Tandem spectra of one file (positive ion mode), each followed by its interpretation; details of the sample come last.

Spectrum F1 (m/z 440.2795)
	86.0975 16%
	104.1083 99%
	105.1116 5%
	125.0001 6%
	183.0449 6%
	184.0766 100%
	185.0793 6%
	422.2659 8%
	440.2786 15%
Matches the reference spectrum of LPC 12:0: C20H42NO7P, ion [M+H]+. tR 266 s.
Peaks: 86.0975 C5H12N+; 125.0001 C2H6O4P+; 184.0766 C12H10NO+; 440.2786 C20H43NO7P+ precursor

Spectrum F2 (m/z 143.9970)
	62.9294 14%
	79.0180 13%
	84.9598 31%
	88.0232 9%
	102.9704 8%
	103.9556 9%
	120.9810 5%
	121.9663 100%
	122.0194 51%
Unknown. tR 267 s.

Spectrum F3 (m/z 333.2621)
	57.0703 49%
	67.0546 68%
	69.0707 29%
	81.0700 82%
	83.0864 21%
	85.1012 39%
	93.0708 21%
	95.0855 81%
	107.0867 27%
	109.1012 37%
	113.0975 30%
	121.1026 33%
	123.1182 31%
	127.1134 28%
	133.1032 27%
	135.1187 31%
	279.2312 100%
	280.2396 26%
Likely formula C18H36O5 ([M+H]+, ion C18H37O5+). tR 267 s.
Peaks: 57.0703 C4H9+; 67.0546 C5H7+; 69.0707 C5H9+; 81.0700 C6H9+; 83.0864 C6H11+; 85.1012 C6H13+; 93.0708 C7H9+; 95.0855 C7H11+; 107.0867 C8H11+; 109.1012 C8H13+; 279.2312 C18H31O2+ (loss of 3 H2O)
Ranked candidates for C18H36O5 [M+H]+: CCCCCC(O)C(O)CC(O)CCCCCCCCC(=O)O (in silico) 5%; 9,10,13-trihydroxystearic acid, CCCCCC(O)CCC(O)C(O)CCCCCCCC(=O)O 4%; 9,12,13-trihydroxyoctadecanoic acid, CCCCCC(O)C(O)CCC(O)CCCCCCCC(=O)O (in silico) 3%; none of these 88%

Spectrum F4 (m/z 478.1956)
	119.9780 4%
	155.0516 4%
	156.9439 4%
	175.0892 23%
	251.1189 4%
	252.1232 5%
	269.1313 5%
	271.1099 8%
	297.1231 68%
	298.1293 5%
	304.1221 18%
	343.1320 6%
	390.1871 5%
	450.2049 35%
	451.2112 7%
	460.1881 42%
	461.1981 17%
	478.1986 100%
Ion formula C26H28N3O6+; adduct and structure open. tR 278 s.
Peaks: 251.1189 C16H15N2O+; 252.1232 C13H18NO4+; 269.1313 C21H17+; 271.1099 C18H13N3+•; 297.1231 C17H17N2O3+; 304.1221 C19H16N2O2+•; 343.1320 C23H19O3+; 450.2049 C25H28N3O5+ (loss of CO); 460.1881 C26H26N3O5+ (loss of H2O); 478.1986 C26H28N3O6+ precursor

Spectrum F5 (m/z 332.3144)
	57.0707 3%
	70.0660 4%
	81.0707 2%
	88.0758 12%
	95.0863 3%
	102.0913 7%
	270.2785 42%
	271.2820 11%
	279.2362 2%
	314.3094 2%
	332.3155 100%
Ion formula C19H42NO3+; adduct and structure open. tR 280 s.
Peaks: 57.0707 C4H9+; 81.0707 C6H9+; 95.0863 C7H11+; 270.2785 C17H36NO+ (loss of C2H6O2); 332.3155 C19H42NO3+ precursor

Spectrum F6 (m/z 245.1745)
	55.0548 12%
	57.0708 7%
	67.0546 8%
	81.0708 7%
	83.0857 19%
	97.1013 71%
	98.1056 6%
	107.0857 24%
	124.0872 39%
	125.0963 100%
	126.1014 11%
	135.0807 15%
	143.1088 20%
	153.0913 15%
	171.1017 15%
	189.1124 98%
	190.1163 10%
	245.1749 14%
Likely formula C13H24O4 ([M+H]+, ion C13H25O4+). tR 292 s.
Peaks: 55.0548 C4H7+; 57.0708 C4H9+; 67.0546 C5H7+; 81.0708 C6H9+; 83.0857 C6H11+; 97.1013 C7H13+; 107.0857 C8H11+; 125.0963 C8H13O+; 171.1017 C9H15O3+ (loss of C4H10O); 189.1124 C9H17O4+ (loss of C4H8); 245.1749 C13H25O4+ precursor
Ranked candidates for C13H24O4 [M+H]+: 9-butoxy-9-oxononanoic acid, CCCCOC(=O)CCCCCCCC(=O)O (in silico) 16%; none of these 84%

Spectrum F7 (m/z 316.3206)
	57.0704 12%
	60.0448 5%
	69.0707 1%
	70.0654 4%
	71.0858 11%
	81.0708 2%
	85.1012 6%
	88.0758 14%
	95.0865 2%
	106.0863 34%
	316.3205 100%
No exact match. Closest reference: 2,2'-(Tetradecylimino)diethanol, CCCCCCCCCCCCCCN(CCO)CCO ([M+H]+ 302.3054), shifted by +14.0157 (+CH2). So [M+H]+ of C19H41NO2. The scaffold is a hypothesis. tR 292 s.
Peaks: 57.0704 C4H9+; 60.0448 C2H6NO+; 69.0707 C5H9+; 70.0654 C4H8N+; 71.0858 C5H11+; 85.1012 C6H13+; 88.0758 C4H10NO+; 106.0863 C4H12NO2+; 316.3205 C19H42NO2+ precursor

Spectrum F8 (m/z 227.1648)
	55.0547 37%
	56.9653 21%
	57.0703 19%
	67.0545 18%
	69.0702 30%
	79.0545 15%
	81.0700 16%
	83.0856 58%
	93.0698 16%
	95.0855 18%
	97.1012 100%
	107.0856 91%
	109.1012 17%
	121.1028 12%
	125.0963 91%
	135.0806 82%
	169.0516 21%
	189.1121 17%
Ion formula C13H23O3+; adduct and structure open. tR 292 s.
Peaks: 55.0547 C4H7+; 57.0703 C4H9+; 67.0545 C5H7+; 69.0702 C5H9+; 79.0545 C6H7+; 81.0700 C6H9+; 83.0856 C6H11+; 93.0698 C7H9+; 95.0855 C7H11+; 97.1012 C7H13+; 107.0856 C8H11+; 109.1012 C8H13+; 125.0963 C8H13O+

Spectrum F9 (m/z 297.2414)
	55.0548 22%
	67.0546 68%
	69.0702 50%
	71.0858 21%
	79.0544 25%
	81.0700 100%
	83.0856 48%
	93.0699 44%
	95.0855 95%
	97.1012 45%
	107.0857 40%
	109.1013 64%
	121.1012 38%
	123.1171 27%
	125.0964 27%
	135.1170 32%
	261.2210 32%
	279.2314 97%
[M+H]+ of FA 18:2;O, C18H32O3; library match, given at the level the spectrum supports. The places of the oxygens and of any double bond are not determined. tR 298 s.
Peaks: 55.0548 C4H7+; 67.0546 C5H7+; 69.0702 C5H9+; 71.0858 C5H11+; 79.0544 C6H7+; 81.0700 C6H9+; 83.0856 C6H11+; 93.0699 C7H9+; 95.0855 C7H11+; 97.1012 C7H13+; 107.0857 C8H11+; 109.1013 C8H13+; 121.1012 C9H13+; 123.1171 C9H15+; 125.0964 C8H13O+; 135.1170 C10H15+; 261.2210 C18H29O+ (loss of 2 H2O); 279.2314 C18H31O2+ (loss of H2O)

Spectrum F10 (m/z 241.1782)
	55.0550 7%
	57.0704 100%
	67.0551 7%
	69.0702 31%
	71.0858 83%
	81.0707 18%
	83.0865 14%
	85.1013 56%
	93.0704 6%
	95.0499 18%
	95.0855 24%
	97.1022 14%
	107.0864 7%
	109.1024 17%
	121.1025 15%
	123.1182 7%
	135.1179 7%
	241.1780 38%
Likely formula C12H26O3 ([M+Na]+, ion C12H26NaO3+). Another ion of the same compound would help confirm this. tR 303 s.
Peaks: 55.0550 C4H7+; 57.0704 C4H9+; 67.0551 C5H7+; 69.0702 C5H9+; 71.0858 C5H11+; 81.0707 C6H9+; 83.0865 C6H11+; 85.1013 C6H13+; 93.0704 C7H9+; 95.0855 C7H11+; 97.1022 C7H13+; 107.0864 C8H11+; 135.1179 C10H15+; 241.1780 C12H26NaO3+ precursor

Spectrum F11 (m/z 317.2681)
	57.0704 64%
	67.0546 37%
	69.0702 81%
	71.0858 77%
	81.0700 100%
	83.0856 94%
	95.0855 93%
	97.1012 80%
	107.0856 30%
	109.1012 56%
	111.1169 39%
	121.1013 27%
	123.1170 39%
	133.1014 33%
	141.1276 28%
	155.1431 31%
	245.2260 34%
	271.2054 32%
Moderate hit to 9,10-Dihydroxystearic acid, CCCCCCCCC(O)C(O)CCCCCCCC(=O)O; C18H36O4 as [M+H]+. The formula is firmer than the structure. Shorthand FA 18:0;O2. The spectrum does not place double bonds or branches. tR 307 s.
Peaks: 57.0704 C4H9+; 67.0546 C5H7+; 69.0702 C5H9+; 71.0858 C5H11+; 81.0700 C6H9+; 83.0856 C6H11+; 95.0855 C7H11+; 97.1012 C7H13+; 109.1012 C8H13+

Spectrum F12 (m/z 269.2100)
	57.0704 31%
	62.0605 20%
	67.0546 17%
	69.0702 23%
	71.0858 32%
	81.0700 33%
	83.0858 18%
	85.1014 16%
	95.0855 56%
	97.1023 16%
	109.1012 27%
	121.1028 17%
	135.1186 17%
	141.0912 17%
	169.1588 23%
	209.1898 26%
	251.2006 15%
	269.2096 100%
Ion formula C16H29O3+; adduct and structure open. tR 309 s.
Peaks: 57.0704 C4H9+; 67.0546 C5H7+; 69.0702 C5H9+; 71.0858 C5H11+; 81.0700 C6H9+; 83.0858 C6H11+; 85.1014 C6H13+; 95.0855 C7H11+; 97.1023 C7H13+; 109.1012 C8H13+; 141.0912 C8H13O2+; 169.1588 C11H21O+; 209.1898 C14H25O+ (loss of C2H4O2); 251.2006 C16H27O2+ (loss of H2O); 269.2096 C16H29O3+ precursor

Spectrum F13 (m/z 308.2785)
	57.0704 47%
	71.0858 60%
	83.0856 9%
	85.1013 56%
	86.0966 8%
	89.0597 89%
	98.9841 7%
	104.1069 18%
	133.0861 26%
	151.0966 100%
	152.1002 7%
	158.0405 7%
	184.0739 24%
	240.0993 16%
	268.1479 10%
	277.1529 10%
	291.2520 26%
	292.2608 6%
Likely formula C16H34O4 ([M+NH4]+, ion C16H38NO4+). Likely class: Organooxygen compounds. tR 310 s.
Peaks: 57.0704 C4H9+; 71.0858 C5H11+; 83.0856 C6H11+; 85.1013 C6H13+; 151.0966 C6H15O4+; 291.2520 C16H35O4+ (loss of NH3)
Ranked candidates for C16H34O4 [M+NH4]+: 2-[2-(2-decoxyethoxy)ethoxy]ethanol, CCCCCCCCCCOCCOCCOCCO 49%; 2-[2-[2-(8-methylnonoxy)ethoxy]ethoxy]ethanol, CC(C)CCCCCCCOCCOCCOCCO 14%; 2-[2-[2-(3-methylnonoxy)ethoxy]ethoxy]ethanol, CCCCCCC(C)CCOCCOCCOCCO 6%; 2-[2-[2-(7-methylnonoxy)ethoxy]ethoxy]ethanol, CCC(C)CCCCCCOCCOCCOCCO 4%; none of these 27%

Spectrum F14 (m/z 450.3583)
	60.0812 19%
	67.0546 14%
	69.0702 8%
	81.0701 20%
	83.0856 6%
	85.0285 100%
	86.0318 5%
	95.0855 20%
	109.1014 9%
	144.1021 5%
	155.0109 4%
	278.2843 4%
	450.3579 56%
Ion formula C27H48NO4+; adduct and structure open. tR 314 s.
Peaks: 60.0812 C3H10N+; 67.0546 C5H7+; 69.0702 C5H9+; 81.0701 C6H9+; 83.0856 C6H11+; 85.0285 C4H5O2+; 95.0855 C7H11+; 109.1014 C8H13+; 144.1021 C7H14NO2+; 278.2843 C19H36N+; 450.3579 C27H48NO4+ precursor

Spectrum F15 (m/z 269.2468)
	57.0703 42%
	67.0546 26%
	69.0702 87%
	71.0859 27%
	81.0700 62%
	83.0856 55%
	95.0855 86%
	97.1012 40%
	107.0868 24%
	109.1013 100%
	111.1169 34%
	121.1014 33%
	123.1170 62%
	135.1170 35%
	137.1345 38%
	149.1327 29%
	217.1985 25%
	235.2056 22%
Ion formula C17H33O2+; adduct and structure open. tR 324 s.
Peaks: 57.0703 C4H9+; 67.0546 C5H7+; 69.0702 C5H9+; 71.0859 C5H11+; 81.0700 C6H9+; 83.0856 C6H11+; 95.0855 C7H11+; 97.1012 C7H13+; 109.1013 C8H13+; 111.1169 C8H15+; 121.1014 C9H13+; 123.1170 C9H15+; 135.1170 C10H15+; 235.2056 C16H27O+ (loss of CH6O)

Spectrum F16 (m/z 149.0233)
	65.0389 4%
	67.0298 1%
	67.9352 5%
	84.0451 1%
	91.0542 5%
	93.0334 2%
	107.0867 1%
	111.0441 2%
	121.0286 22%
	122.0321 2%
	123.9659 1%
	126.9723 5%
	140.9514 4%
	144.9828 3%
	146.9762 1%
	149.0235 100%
Ion formula C8H5O3+; adduct and structure open. tR 325 s.
Peaks: 65.0389 C5H5+ (loss of C3O3); 93.0334 C6H5O+ (loss of C2O2); 121.0286 C7H5O2+ (loss of CO); 149.0235 C8H5O3+ precursor

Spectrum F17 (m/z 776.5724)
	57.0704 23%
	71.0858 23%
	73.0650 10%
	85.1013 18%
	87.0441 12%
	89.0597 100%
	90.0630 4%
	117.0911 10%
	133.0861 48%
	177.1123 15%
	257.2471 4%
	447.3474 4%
Likely formula C38H78O14 ([M+NH4]+, ion C38H82NO14+). tR 329 s.
Peaks: 57.0704 C4H9+; 71.0858 C5H11+; 73.0650 C4H9O+; 85.1013 C6H13+; 87.0441 C4H7O2+; 89.0597 C4H9O2+; 117.0911 C6H13O2+; 133.0861 C6H13O3+; 177.1123 C8H17O4+; 257.2471 C16H33O2+
Ranked candidates for C38H78O14 [M+NH4]+: CCCCCCCCCCCCOCCOCCOCCOCCOCCOCCOCCOCCOCCOCCOCCOCCOCCO 47%; none of these 53%

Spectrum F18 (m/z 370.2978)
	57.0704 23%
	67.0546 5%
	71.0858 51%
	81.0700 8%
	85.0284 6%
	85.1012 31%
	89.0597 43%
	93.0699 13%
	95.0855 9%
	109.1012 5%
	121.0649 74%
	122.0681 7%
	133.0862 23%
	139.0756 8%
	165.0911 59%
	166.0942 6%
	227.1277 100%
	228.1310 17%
[M+NH4]+ of C21H36O4. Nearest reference: MG 18:3; the fit is partial. tR 329 s.
Peaks: 57.0704 C4H9+; 71.0858 C5H11+; 85.1012 C6H13+; 93.0699 C7H9+; 121.0649 C8H9O+; 139.0756 C8H11O2+; 165.0911 C10H13O2+; 227.1277 C12H19O4+

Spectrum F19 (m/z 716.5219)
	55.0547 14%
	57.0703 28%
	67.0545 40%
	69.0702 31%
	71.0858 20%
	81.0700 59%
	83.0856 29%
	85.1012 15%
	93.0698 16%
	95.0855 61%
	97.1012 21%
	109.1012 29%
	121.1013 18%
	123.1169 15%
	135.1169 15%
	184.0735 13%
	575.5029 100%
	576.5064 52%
Ion formula C39H75NO8P+; adduct and structure open. tR 335 s.
Peaks: 55.0547 C4H7+; 57.0703 C4H9+; 67.0545 C5H7+; 69.0702 C5H9+; 71.0858 C5H11+; 81.0700 C6H9+; 83.0856 C6H11+; 85.1012 C6H13+; 93.0698 C7H9+; 95.0855 C7H11+; 97.1012 C7H13+; 109.1012 C8H13+; 121.1013 C9H13+; 123.1169 C9H15+; 135.1169 C10H15+; 184.0735 C5H15NO4P+; 575.5029 C37H67O4+

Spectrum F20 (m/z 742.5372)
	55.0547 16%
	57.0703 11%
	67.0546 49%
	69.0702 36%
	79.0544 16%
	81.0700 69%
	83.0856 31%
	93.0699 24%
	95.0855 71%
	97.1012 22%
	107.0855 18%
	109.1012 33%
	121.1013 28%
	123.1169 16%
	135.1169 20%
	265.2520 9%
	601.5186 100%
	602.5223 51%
Ion formula C41H77NO8P+; adduct and structure open. tR 335 s.
Peaks: 55.0547 C4H7+; 57.0703 C4H9+; 67.0546 C5H7+; 69.0702 C5H9+; 79.0544 C6H7+; 81.0700 C6H9+; 83.0856 C6H11+; 93.0699 C7H9+; 95.0855 C7H11+; 97.1012 C7H13+; 107.0855 C8H11+; 109.1012 C8H13+; 121.1013 C9H13+; 123.1169 C9H15+; 135.1169 C10H15+; 265.2520 C18H33O+; 601.5186 C39H69O4+

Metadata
Organism or sample type: Mus musculus
Mass spectrometer: Q-Exactive
Preparation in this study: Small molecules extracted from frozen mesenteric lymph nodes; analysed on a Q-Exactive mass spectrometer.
Study design: Mesenteric lymph node metabolites from male LDLR knockout mice on a high-fat diet, exposed either to room air or to IHH in a chamber for 4, 6 or 8 weeks. The design compares exposed mice with air controls.
Genotype: LDLR knockout
Medium: high-fat diet
Material: mesenteric lymph node
Data set: Mouse Mesenteric Lymph Node Metabolites
Tags: Mouse, Lymph Node
